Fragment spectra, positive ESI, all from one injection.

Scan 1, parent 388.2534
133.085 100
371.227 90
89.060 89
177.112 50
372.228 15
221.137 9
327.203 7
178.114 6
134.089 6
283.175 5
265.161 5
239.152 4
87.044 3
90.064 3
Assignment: C16H34O9, seen as [M+NH4]+; assigned to Octaethylene glycol, OCCOCCOCCOCCOCCOCCOCCOCCO. Class: Organooxygen compounds. Eluted at 139 s.
Structure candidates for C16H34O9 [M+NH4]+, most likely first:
Octaethylene glycol, OCCOCCOCCOCCOCCOCCOCCOCCO: 0.91
other: 0.09

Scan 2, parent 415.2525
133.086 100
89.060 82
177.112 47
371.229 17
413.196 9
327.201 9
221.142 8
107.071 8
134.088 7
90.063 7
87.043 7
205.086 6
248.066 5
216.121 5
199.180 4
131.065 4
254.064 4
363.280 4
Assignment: C18H38O10, [M+H]+: Nonaethylene glycol or an isomer (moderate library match). O(CCO)CCOCCOCCOCCOCCOCCOCCOCCO. (Organooxygen compounds). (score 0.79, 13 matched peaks). Eluted at 139 s.

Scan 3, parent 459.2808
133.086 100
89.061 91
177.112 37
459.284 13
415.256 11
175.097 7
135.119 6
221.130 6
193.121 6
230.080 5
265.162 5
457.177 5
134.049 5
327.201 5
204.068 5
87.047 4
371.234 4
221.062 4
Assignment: Composition C20H43O11+; not identified further. Class: Organooxygen compounds. Eluted at 143 s.

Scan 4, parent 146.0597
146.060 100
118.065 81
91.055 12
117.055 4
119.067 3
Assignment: Composition C9H8NO+; not identified further. Eluted at 157 s.

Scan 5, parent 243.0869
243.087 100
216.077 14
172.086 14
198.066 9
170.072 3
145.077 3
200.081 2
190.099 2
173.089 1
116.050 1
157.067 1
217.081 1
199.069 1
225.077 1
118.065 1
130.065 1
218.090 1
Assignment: lumichrome, C12H10N4O2, [M+H]+, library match (level 2). SMILES Cc1cc2nc3nc(O)nc(O)c3nc2cc1C. Belongs to Pteridines and derivatives. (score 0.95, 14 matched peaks). Eluted at 157 s.

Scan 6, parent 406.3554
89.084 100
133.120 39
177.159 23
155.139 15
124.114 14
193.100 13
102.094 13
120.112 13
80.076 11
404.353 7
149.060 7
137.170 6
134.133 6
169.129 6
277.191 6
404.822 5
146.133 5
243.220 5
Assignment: Not annotated. Eluted at 160 s.

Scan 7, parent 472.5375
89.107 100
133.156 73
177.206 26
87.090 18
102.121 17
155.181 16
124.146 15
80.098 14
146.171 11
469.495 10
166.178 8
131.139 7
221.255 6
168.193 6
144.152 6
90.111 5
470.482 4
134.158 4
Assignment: No annotation. Eluted at 162 s.

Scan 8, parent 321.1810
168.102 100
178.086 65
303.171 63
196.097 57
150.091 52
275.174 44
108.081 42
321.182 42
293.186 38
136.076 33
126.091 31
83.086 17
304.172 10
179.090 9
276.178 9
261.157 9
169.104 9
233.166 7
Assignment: Composition C17H25N2O4+; not identified further. Eluted at 167 s.

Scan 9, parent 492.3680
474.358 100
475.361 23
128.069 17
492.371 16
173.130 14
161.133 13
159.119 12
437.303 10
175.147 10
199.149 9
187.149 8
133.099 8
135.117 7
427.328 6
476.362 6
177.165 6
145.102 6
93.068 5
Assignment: Composition C29H50NO5+; not identified further. Eluted at 181 s.

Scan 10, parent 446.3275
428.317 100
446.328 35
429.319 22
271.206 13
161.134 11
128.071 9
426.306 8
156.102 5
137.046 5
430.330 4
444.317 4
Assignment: Composition C27H44NO4+; not identified further. Class: Steroids and steroid derivatives. Eluted at 195 s.

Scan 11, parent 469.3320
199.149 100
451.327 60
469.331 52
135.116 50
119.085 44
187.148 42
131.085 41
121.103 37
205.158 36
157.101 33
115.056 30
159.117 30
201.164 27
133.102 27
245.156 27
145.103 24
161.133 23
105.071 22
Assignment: Composition C30H45O4+; not identified further. Class: Prenol lipids. Eluted at 197 s.

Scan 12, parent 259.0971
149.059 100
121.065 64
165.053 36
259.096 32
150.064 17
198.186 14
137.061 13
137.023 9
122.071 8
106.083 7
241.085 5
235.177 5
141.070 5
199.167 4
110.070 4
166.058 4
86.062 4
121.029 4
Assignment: C15H14O4, seen as [M+H]+; assigned to O-Desmethylangolensin, CC(C(=O)c1ccc(O)cc1O)c1ccc(O)cc1. Class: Stilbenes. Eluted at 197 s.
Structure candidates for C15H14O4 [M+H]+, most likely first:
O-Desmethylangolensin, CC(C(=O)c1ccc(O)cc1O)c1ccc(O)cc1: 0.93
other: 0.07

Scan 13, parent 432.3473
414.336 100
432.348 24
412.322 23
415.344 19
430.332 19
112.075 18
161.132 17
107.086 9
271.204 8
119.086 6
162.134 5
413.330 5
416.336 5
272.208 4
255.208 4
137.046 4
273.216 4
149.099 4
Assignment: C27H46NO3+; most likely C27H45NO3 as [M+H]+. No structure assigned. Class: Steroids and steroid derivatives. Eluted at 201 s.
Structure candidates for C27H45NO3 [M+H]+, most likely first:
CC1CNC2C(C)C3C(CC4C5CCC6CC(O)CCC6(C)C5CCC43C)OC2(O)C1: 0.11
CC1CNC2(CC1O)OC1CC3C4CCC5CC(O)CCC5(C)C4CCC3(C)C1C2C: 0.06
Peimine, CC1CCC2N(C1)CC1C3CC4C(CC(O)C5CC(O)CCC54C)C3CCC1C2(C)O: 0.04
other: 0.79

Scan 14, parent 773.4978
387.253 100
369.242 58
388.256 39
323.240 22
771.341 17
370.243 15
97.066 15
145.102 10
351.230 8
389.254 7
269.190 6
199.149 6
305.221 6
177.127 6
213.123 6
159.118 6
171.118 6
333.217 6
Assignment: Composition C48H69O8+; not identified further. Class: Steroids and steroid derivatives. Eluted at 209 s.

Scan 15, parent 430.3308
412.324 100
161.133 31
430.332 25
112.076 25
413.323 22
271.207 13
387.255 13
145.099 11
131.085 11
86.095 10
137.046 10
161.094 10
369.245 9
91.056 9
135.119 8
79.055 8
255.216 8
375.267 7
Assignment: Composition C27H44NO3+; not identified further. Eluted at 210 s.

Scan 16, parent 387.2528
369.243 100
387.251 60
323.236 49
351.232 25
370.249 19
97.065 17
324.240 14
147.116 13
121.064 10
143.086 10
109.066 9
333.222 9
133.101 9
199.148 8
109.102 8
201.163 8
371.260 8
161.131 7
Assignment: Composition C24H35O4+; not identified further. Class: Steroids and steroid derivatives. Eluted at 210 s.

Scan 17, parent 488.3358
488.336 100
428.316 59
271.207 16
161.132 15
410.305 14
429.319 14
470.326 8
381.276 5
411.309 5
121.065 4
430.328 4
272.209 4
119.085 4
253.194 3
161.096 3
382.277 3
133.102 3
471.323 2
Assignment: C29H46NO5+; most likely C29H45NO5 as [M+H]+. No structure assigned. Class: Steroids and steroid derivatives. Eluted at 211 s.

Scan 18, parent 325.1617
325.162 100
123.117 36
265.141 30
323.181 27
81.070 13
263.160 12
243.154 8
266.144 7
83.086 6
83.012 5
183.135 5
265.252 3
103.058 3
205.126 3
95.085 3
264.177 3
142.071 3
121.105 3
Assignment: C15H26NaO6+; most likely C15H26O6 as [M+Na]+. No structure assigned. Eluted at 212 s.
Structure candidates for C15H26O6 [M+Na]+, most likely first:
2,2-bis(acetyloxymethyl)heptyl acetate, CCCCCC(COC(C)=O)(COC(C)=O)COC(C)=O: 0.08
(3,6-diacetyloxy-2,4-dimethylheptyl) acetate, CC(=O)OCC(C)C(OC(C)=O)C(C)CC(C)OC(C)=O: 0.08
other: 0.84

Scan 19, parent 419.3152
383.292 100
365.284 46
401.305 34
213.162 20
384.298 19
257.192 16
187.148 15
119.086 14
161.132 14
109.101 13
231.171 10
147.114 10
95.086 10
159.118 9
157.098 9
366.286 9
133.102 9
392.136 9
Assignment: Composition C26H43O4+; not identified further. Eluted at 213 s.
Structure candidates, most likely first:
CCC1C(=O)C2C3CCC(C(C)CCC(=O)O)C3(C)CCC2C2(C)CCC(O)CC12 as [M+H]+: 0.20
CCC1C(O)C2C3CCC(C(C)CCC(=O)O)C3(C)CC(O)C2C2(C)CCC(O)CC12 as [M+H-H2O]+: 0.05
other: 0.75

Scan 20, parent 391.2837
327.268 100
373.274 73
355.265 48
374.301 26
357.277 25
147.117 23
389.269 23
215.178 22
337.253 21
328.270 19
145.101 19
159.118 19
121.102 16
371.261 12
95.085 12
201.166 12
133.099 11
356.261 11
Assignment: Composition C24H39O4+; not identified further. Class: Steroids and steroid derivatives. Eluted at 213 s.

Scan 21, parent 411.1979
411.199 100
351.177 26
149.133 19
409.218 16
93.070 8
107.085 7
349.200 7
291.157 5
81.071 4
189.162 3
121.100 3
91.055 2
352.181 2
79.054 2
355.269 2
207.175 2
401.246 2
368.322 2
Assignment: C19H32NaO8+; most likely C19H32O8 as [M+Na]+. No structure assigned. Class: Carboxylic acids and derivatives. Eluted at 221 s.

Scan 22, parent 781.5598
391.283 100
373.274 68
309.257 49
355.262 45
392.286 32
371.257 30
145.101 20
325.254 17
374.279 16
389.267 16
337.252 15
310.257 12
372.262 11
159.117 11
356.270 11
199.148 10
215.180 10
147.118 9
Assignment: Composition C48H77O8+; not identified further. Class: Steroids and steroid derivatives. Eluted at 222 s.

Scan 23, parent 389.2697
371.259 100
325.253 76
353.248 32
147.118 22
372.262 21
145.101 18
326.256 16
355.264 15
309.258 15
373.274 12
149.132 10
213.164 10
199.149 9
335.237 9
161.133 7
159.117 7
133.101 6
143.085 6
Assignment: Composition C24H37O4+; not identified further. Class: Steroids and steroid derivatives. Eluted at 223 s.

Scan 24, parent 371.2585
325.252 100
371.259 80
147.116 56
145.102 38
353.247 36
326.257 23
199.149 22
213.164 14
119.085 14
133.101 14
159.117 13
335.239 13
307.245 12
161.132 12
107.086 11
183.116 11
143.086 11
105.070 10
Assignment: Composition C24H35O3+; not identified further. Class: Steroids and steroid derivatives. Eluted at 224 s.

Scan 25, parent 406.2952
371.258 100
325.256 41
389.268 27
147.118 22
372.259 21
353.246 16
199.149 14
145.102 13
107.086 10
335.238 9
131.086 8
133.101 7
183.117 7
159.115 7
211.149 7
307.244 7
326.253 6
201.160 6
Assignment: C24H40NO4+; most likely C24H36O4 as [M+NH4]+. No structure assigned. Class: Steroids and steroid derivatives. Eluted at 224 s.
Structure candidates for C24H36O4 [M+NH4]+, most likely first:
3,12-Diketocholanic acid, CC(CCC(=O)O)C1CCC2C3CCC4CC(=O)CCC4(C)C3CC(=O)C12C: 0.45
3,7-Diketocholanic acid, CC(CCC(=O)O)C1CCC2C3C(=O)CC4CC(=O)CCC4(C)C3CCC12C: 0.07
other: 0.48

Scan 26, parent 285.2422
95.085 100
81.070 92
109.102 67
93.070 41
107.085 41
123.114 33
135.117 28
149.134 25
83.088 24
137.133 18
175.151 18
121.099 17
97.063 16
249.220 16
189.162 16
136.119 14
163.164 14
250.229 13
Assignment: Composition C17H33O3+; not identified further. Eluted at 233 s.

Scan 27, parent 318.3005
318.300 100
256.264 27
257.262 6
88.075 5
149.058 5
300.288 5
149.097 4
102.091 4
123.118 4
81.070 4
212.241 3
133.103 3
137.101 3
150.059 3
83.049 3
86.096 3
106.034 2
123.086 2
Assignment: Composition C18H40NO3+; not identified further. Eluted at 246 s.

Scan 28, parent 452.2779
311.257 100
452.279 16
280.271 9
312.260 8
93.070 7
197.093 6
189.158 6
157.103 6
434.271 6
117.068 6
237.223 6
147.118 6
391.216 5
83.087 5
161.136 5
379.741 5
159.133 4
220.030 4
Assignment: [M+H]+ of LPE 16:1, C21H42NO7P (rule-based lipid annotation). Eluted at 246 s.

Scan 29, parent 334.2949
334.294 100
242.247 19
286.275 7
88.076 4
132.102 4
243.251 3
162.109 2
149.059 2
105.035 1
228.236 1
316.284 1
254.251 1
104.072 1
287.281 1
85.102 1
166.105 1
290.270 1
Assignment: C18H40NO4+; most likely C18H39NO4 as [M+H]+. No structure assigned. Eluted at 247 s.
Structure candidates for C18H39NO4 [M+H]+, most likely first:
CCCCCCCCCCCC[N+]([O-])(CCO)CCOCCO (in silico): 0.12
3-[2,3-dihydroxypropyl(dodecyl)amino]propane-1,2-diol, CCCCCCCCCCCCN(CC(O)CO)CC(O)CO: 0.12
other: 0.76

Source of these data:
Source: Homo sapiens
MS platform: maXis
Preparation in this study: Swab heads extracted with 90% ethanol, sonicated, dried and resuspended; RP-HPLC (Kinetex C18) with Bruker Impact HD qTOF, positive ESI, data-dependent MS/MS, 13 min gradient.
Method: RP C18 LC-MS/MS positive, maXis qTOF
Extract: 90% ethanol
Material: feces (swab extract)
Dataset: AMG 500 antibiotics 09222016
Tags: Fecal, American Gut, antibiotic
Accession: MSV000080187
